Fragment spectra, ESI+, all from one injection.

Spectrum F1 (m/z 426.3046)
81.0694, 3.3%
89.0590, 37.4% C4H9O2+
93.0692, 3.5%
95.0852, 3.1%
101.0594, 3.2%
107.0695, 4.5% C4H11O3+
111.1160, 6.5% C8H15+
121.1004, 16.7% C9H13+
133.0850, 46.2% C6H13O3+
139.1107, 100.0% C9H15O+
151.0956, 4.1% C6H15O4+
157.1218, 3.8%
171.1368, 22.9% C10H19O2+
177.1111, 7.8% C8H17O4+
183.1368, 83.3% C11H19O2+
195.1231, 3.3%
201.1469, 13.9% C11H21O3+
239.1480, 14.0% C10H23O6+
245.1728, 14.8%
289.1999, 11.5%
333.2258, 4.9% C17H33O6+
377.2510, 11.1% C19H37O7+
426.3000, 21.2% C20H44NO8+ (precursor)
Annotation: Ion C20H44NO8+, likely [M+NH4]+ of C20H40O8; structure open. Estimated probability 0.99. RT 7.3 min.
Chance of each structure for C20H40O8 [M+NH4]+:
- 0.13 COC(=O)CCCCCCCCOCCOCCOCCOCCOCCO (in silico)
- 0.87 not listed

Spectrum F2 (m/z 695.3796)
88.8854, 2.2%
119.9776, 2.3%
133.1002, 2.9% C10H13+
141.8271, 2.0%
153.0535, 3.9% C8H9O3+
167.1046, 4.0% C10H15O2+
173.0946, 2.4% C12H13O+
177.0899, 2.3% C11H13O2+
178.8887, 2.4%
189.1256, 2.4% C13H17O+
223.1325, 2.3%
446.9065, 2.2%
695.3787, 100.0% C31H60NaO15+ (precursor)
Annotation: Ion C31H60NaO15+, likely [M+Na]+ of C31H60O15; structure open. This ion alone may not settle the call. Estimated probability 0.93. RT 6.8 min.

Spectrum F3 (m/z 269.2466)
69.0692, 35.6% C5H9+
81.0692, 10.7% C6H9+
83.0847, 23.3% C6H11+
85.0641, 10.4% C5H9O+
95.0846, 25.5% C7H11+
97.1004, 19.9% C7H13+
107.0848, 12.1% C8H11+
109.1003, 100.0% C8H13+
111.1160, 33.8% C8H15+
121.1002, 17.0% C9H13+
123.1159, 91.7% C9H15+
125.0955, 7.8% C8H13O+
127.1107, 30.8% C8H15O+
135.1159, 19.5% C10H15+
137.1315, 56.9% C10H17+
149.1315, 41.7%
151.1470, 26.0% C11H19+
163.1471, 33.1%
165.1628, 11.3% C12H21+
177.1628, 25.3%
191.1782, 54.7% C14H23+
193.1937, 14.5% C14H25+
199.1459, 6.7%
209.1313, 8.0%
227.1421, 10.2%
233.2249, 33.2% C17H29+
241.1574, 8.1%
251.1434, 7.3%
Annotation: Ion C17H33O2+, likely [M+H]+ of C17H32O2; structure open. Estimated probability 0.81. RT 9.7 min.
Chance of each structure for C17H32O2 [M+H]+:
- 0.12 CC(O)CC1C(C)(O)CCC2C(C)(C)CCCC21C
- 0.03 CC1CC(C)(C)C2CCC(C)(O)C(CCO)C2(C)C1
- 0.85 not listed

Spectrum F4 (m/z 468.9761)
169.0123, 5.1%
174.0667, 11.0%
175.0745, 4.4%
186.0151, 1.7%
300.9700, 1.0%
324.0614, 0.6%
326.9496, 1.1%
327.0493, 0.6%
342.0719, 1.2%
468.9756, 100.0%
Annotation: No annotation. RT 7.0 min.

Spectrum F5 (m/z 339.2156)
121.1003, 2.0%
209.1159, 48.0% C12H17O3+
237.1107, 100.0% C13H17O4+
265.1380, 2.4%
283.1523, 10.3% C15H23O5+
293.1733, 4.5% C17H25O4+
Annotation: Ion C19H31O5+, likely [M+H]+ of C19H30O5; structure open. Class: Carboxylic acids and derivatives. Estimated probability 0.95. RT 9.4 min.

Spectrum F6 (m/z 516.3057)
77.0435, 8.2%
104.1072, 8.7% C5H14NO+
170.8259, 8.6%
184.0719, 100.0% C5H15NO4P+
291.9424, 9.6%
293.9181, 8.8%
307.9260, 9.8%
389.8302, 9.1%
409.3297, 10.2% C25H45O4+
411.0999, 8.0%
484.2038, 8.8%
503.9902, 9.9%
Annotation: lysophosphatidylcholine; LPC 18:4; C26H46NO7P; [M+H]+. RT 8.3 min.

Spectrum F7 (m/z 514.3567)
63.0909, 2.0%
68.0852, 2.1%
81.0694, 5.0% C6H9+
82.0843, 2.3%
89.0589, 47.9% C4H9O2+
91.8907, 2.2%
97.0646, 5.0% C6H9O+
97.1008, 3.4%
107.0694, 2.4%
111.1165, 5.2% C8H15+
121.1002, 17.4% C9H13+
133.0850, 47.3% C6H13O3+
139.1108, 100.0% C9H15O+
171.1368, 25.2% C10H19O2+
177.1109, 12.2% C8H17O4+
183.1368, 58.5% C11H19O2+
193.8239, 2.1%
197.2183, 2.3%
201.1464, 9.0% C11H21O3+
215.1636, 3.6%
220.0826, 2.2%
245.1732, 8.4% C13H25O4+
289.2005, 4.4%
327.1997, 2.2%
333.2261, 2.3%
472.7979, 2.1%
496.2380, 3.6%
503.9965, 2.1%
Annotation: Ion C24H52NO10+, likely [M+NH4]+ of C24H48O10; structure open. Class: Fatty Acyls. Estimated probability 0.98. RT 7.5 min.
Chance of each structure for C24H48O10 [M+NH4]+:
- 0.10 COC(=O)CCCCCCCCOCCOCCOCCOCCOCCOCCOCCO (in silico)
- 0.90 not listed

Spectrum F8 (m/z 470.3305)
69.0694, 3.2%
81.0692, 5.8% C6H9+
87.0433, 2.8%
89.0589, 44.3% C4H9O2+
93.0689, 2.7%
95.0851, 2.6%
97.0640, 4.4% C6H9O+
97.1004, 3.3%
107.0695, 3.4%
111.1160, 3.0%
121.1004, 16.4% C9H13+
133.0851, 46.8% C6H13O3+
139.1108, 100.0% C9H15O+
151.0958, 3.0%
171.1369, 26.2% C10H19O2+
175.0706, 3.5%
177.1111, 14.0% C8H17O4+
183.1368, 77.0% C11H19O2+
201.1480, 11.1% C11H21O3+
215.1635, 3.7%
245.1734, 15.8% C13H25O4+
283.1731, 6.3% C12H27O7+
289.1982, 5.5%
333.1300, 2.7%
333.2252, 3.8%
421.2767, 5.9% C21H41O8+
452.2090, 3.2%
455.9966, 2.8%
Annotation: Ion C22H48NO9+, likely [M+NH4]+ of C22H44O9; structure open. Class: Fatty Acyls. Estimated probability 0.98. RT 7.4 min.

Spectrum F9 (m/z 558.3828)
69.0699, 3.6%
73.0647, 2.8%
81.0691, 5.2% C6H9+
87.0440, 3.1%
89.0589, 51.8% C4H9O2+
93.0696, 2.9%
97.0646, 3.8%
97.1008, 3.1%
107.0689, 4.2% C4H11O3+
111.1161, 6.9% C8H15+
112.1117, 2.2%
115.0756, 2.1%
117.0906, 3.4%
121.1003, 15.9% C9H13+
133.0850, 53.3% C6H13O3+
139.1108, 100.0% C9H15O+
151.0965, 2.3%
157.1231, 2.3%
171.1369, 22.5% C10H19O2+
177.1110, 12.0% C8H17O4+
183.1368, 53.2% C11H19O2+
199.1339, 2.1%
201.1476, 5.4% C11H21O3+
215.1645, 3.0%
245.1733, 5.5% C13H25O4+
289.2010, 3.6%
476.3670, 4.5%
522.3374, 2.2%
Annotation: Ion C26H56NO11+, likely [M+NH4]+ of C26H52O11; structure open. Class: Fatty Acyls. Estimated probability 1.00. RT 7.5 min.
Chance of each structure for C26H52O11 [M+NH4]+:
- 0.14 COC(=O)CCCCCCCCOCCOCCOCCOCCOCCOCCOCCOCCO (in silico)
- 0.86 not listed

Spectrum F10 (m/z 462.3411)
86.0955, 1.2%
104.1062, 37.7% C5H14NO+
132.1010, 13.1% C6H14NO2+
178.1064, 4.9% C7H16NO4+
252.1418, 1.0%
462.3396, 100.0% C24H48NO7+ (precursor)
Annotation: The ion is C24H48NO7+. Estimated probability 0.90. RT 8.5 min.

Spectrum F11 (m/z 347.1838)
121.1002, 3.7% C9H13+
159.1158, 18.9% C12H15+
187.1101, 4.2% C13H15O+
201.1259, 9.2% C14H17O+
205.1210, 10.8% C13H17O2+
219.1363, 3.0% C14H19O2+
221.1520, 4.6% C14H21O2+
227.1059, 3.1% C15H15O2+
227.1407, 3.4% C16H19O+
229.1210, 17.2% C15H17O2+
241.1564, 3.3% C17H21O+
245.1518, 3.7% C16H21O2+
247.1312, 26.4% C15H19O3+
255.1367, 3.9% C17H19O2+
259.1674, 4.3% C17H23O2+
269.1521, 7.5% C18H21O2+
273.1081, 3.0%
273.1451, 3.5%
283.1672, 4.9% C19H23O2+
287.1264, 3.7% C17H19O4+
287.1621, 12.2% C18H23O3+
301.1774, 7.9% C19H25O3+
311.1618, 4.5% C20H23O3+
315.1568, 4.5% C19H23O4+
329.1371, 2.9%
329.1721, 13.1% C20H25O4+
329.2086, 3.3%
347.1815, 100.0% C20H27O5+ (precursor)
Annotation: The ion is C20H27O5+. Estimated probability 0.99. RT 7.5 min.

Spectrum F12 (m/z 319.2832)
57.0700, 8.3% C4H9+
69.0697, 7.0% C5H9+
71.0850, 23.2% C5H11+
81.0696, 11.8% C6H9+
85.1006, 20.3% C6H13+
89.0590, 100.0%
95.0850, 25.5% C7H11+
97.1006, 10.3% C7H13+
107.0702, 11.1% C4H11O3+
109.0999, 26.1% C8H13+
111.1161, 7.4% C8H15+
121.1007, 12.8% C9H13+
123.1162, 15.1% C9H15+
133.0851, 24.5%
137.1320, 10.5% C10H17+
151.0954, 40.4% C6H15O4+
151.1474, 7.8% C11H19+
175.1472, 7.8% C13H19+
241.1212, 8.0%
259.1307, 8.4%
263.1816, 9.6%
273.1465, 6.7%
283.2044, 7.0%
287.1993, 8.4%
301.1428, 8.3%
301.2166, 7.0%
301.2523, 6.9%
301.2851, 20.2%
Annotation: Ion C18H39O4+, likely [M+H]+ of C18H38O4; structure open. Estimated probability 0.95. RT 10.2 min.
Chance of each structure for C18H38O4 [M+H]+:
- 0.20 Triethylene Glycol Monododecyl Ether, CCCCCCCCCCCCOCCOCCOCCO
- 0.80 not listed

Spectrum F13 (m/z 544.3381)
86.0957, 2.4%
104.1061, 12.1% C5H14NO+
184.0721, 100.0% C5H15NO4P+
Annotation: lysophosphatidylcholine; LPC 20:4; C28H50NO7P; [M+H]+. The chain is known only by its carbons and double bonds. RT 9.0 min.

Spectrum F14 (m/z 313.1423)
57.0693, 38.9% C4H9+
69.0692, 18.2% C5H9+
71.0848, 70.8% C5H11+
81.0691, 36.8% C6H9+
83.0848, 39.6% C6H11+
85.1004, 74.3% C6H13+
91.0532, 22.4% C7H7+
95.0847, 81.1% C7H11+
97.0999, 32.5% C7H13+
109.1002, 69.7% C8H13+
121.1001, 23.4% C9H13+
123.1162, 36.9% C9H15+
183.1150, 18.3% C14H15+
218.1280, 23.5% C14H18O2+•
225.1262, 17.6% C16H17O+
235.1469, 18.4% C18H19+
239.1422, 100.0% C17H19O+
239.1771, 21.0%
239.2349, 35.8%
253.1571, 62.9%
257.1147, 17.7% C16H17O3+
257.2458, 41.3%
281.1507, 62.5%
281.1856, 18.9%
285.1464, 26.1% C18H21O3+
285.1816, 24.7%
295.1665, 40.0%
295.2022, 17.8%
Annotation: The ion is C19H21O4+. Estimated probability 0.94. RT 9.7 min.

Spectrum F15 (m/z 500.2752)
62.0597, 21.9% C2H8NO+
67.0537, 14.4% C5H7+
79.0535, 18.5% C6H7+
84.0174, 11.8%
86.0957, 97.5% C5H12N+
93.0691, 21.1% C7H9+
95.0847, 12.7% C7H11+
105.0692, 13.8% C8H9+
107.0847, 15.2% C8H11+
119.0845, 26.1% C9H11+
121.1003, 19.0% C9H13+
124.9991, 21.3% C2H6O4P+
129.0538, 13.9% C6H9O3+
131.0845, 22.7% C10H11+
133.0999, 13.5% C10H13+
143.0844, 12.4% C11H11+
145.1005, 15.2% C11H13+
147.1155, 13.6% C11H15+
157.1000, 17.4% C12H13+
159.1162, 14.3% C12H15+
161.1309, 12.9% C12H17+
163.0139, 26.7% C5H8O4P+
181.0251, 15.6% C5H10O5P+
184.0721, 16.5% C5H15NO4P+
328.2608, 28.3% C22H34NO+
359.2552, 100.0% C23H35O3+
441.2361, 57.3% C23H38O6P+
482.2512, 16.1%
Annotation: The ion is C25H43NO7P+. Class: Glycerophospholipids. Estimated probability 0.99. RT 8.7 min.

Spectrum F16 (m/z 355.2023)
57.0693, 2.0%
71.0848, 9.9% C5H11+
85.1003, 7.3% C6H13+
142.9375, 17.3%
175.0143, 81.1% C6H8O4P+
187.0141, 3.9% C7H8O4P+
193.0244, 3.0%
229.0608, 94.7% C10H14O4P+
301.1545, 9.5% C15H26O4P+
323.1967, 4.0%
355.1991, 100.0% C19H32O4P+ (precursor)
Annotation: Ion C19H32O4P+, likely [M+H]+ of C19H31O4P; structure open. Class: Organic phosphoric acids and derivatives. Estimated probability 0.90. RT 10.0 min.

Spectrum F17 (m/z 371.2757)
81.0694, 0.7% C6H9+
89.0590, 10.5%
95.0847, 0.9% C7H11+
107.0694, 0.9% C4H11O3+
107.0852, 0.8% C8H11+
109.1003, 0.9% C8H13+
121.1004, 1.0% C9H13+
133.0851, 9.4%
135.1161, 1.4% C10H15+
147.1158, 0.9% C11H15+
149.1317, 1.1% C11H17+
161.1317, 0.6% C12H17+
177.1113, 1.8%
201.0295, 3.6%
203.1413, 0.7%
215.1782, 1.0% C16H23+
229.1582, 0.7%
235.1678, 1.0%
261.1848, 1.5%
268.2624, 1.0%
275.1981, 1.2%
311.1988, 0.7%
315.1562, 0.7%
339.1931, 0.9%
339.2662, 1.1%
353.2441, 0.7%
359.9954, 0.8%
371.2743, 100.0% C19H40NaO5+ (precursor)
Annotation: Ion C19H40NaO5+, likely [M+Na]+ of C19H40O5; structure open. Class: Organooxygen compounds. This ion alone may not settle the call. Estimated probability 0.91. RT 9.8 min.

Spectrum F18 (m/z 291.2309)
57.0697, 2.8%
109.1004, 2.9%
179.1056, 100.0% C11H15O2+
231.1371, 2.6%
235.1678, 24.2% C15H23O2+
249.1830, 11.1% C16H25O2+
271.0174, 3.0%
273.1473, 2.3%
273.1840, 2.3%
281.0375, 3.1%
285.0316, 2.3%
291.2307, 66.7% C19H31O2+ (precursor)
Annotation: The ion is C19H31O2+. Estimated probability 1.00. RT 10.3 min.

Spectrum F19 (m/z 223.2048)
69.0330, 1.2% C4H5O+
69.0695, 1.2% C5H9+
83.0485, 1.1% C5H7O+
83.0849, 1.0% C6H11+
95.0847, 1.2% C7H11+
97.0641, 1.0% C6H9O+
109.1001, 0.9% C8H13+
111.0795, 1.8% C7H11O+
121.1005, 1.3% C9H13+
123.1160, 1.0% C9H15+
125.0954, 3.5% C8H13O+
135.1155, 1.1% C10H15+
139.1109, 8.8% C9H15O+
149.1309, 1.3% C11H17+
153.1266, 4.5% C10H17O+
163.1106, 0.9%
167.1428, 1.8% C11H19O+
169.0636, 0.8%
181.0999, 1.1%
187.0530, 1.1%
193.0640, 1.9%
195.1156, 2.1%
203.0480, 3.5%
205.1218, 1.1%
205.1940, 1.4% C15H25+
211.0531, 1.3%
217.0638, 7.3%
223.2044, 100.0% C15H27O+ (precursor)
Annotation: Ion C15H27O+, likely [M+H]+ of C15H26O; structure open. Estimated probability 0.98. RT 10.0 min.

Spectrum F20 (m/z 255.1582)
57.0694, 3.7%
125.0224, 3.9%
143.0329, 8.4% C6H7O4+
153.0904, 2.4%
157.1005, 2.1%
167.1420, 3.7%
171.1155, 3.4%
181.0849, 48.9% C10H13O3+
185.0956, 2.4%
195.1007, 3.4%
195.1163, 7.1%
197.1330, 2.1%
199.0954, 100.0% C10H15O4+
209.0957, 2.5%
209.1321, 5.9%
209.1530, 3.5%
211.1113, 2.1%
211.1479, 2.2%
213.0904, 3.2%
213.1265, 6.5%
227.1058, 6.4%
227.1420, 6.6%
227.1780, 3.5%
236.0240, 2.1%
237.0906, 2.5%
237.1264, 4.3%
237.1475, 6.6% C14H21O3+
237.1643, 2.3%
Annotation: Ion C14H23O4+, likely [M+H]+ of C14H22O4; structure open. Estimated probability 0.93. RT 7.8 min.
Chance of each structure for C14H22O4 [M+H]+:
- 0.06 dibutyl hex-3-ynedioate, CCCCOC(=O)CC#CCC(=O)OCCCC
- 0.05 dibutyl 2,3-dimethylidenebutanedioate, C=C(C(=C)C(=O)OCCCC)C(=O)OCCCC
- 0.89 not listed

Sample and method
Source given for the study: environmental samples
Mass spectrometer: LTQ Orbitrap Elite
Sample: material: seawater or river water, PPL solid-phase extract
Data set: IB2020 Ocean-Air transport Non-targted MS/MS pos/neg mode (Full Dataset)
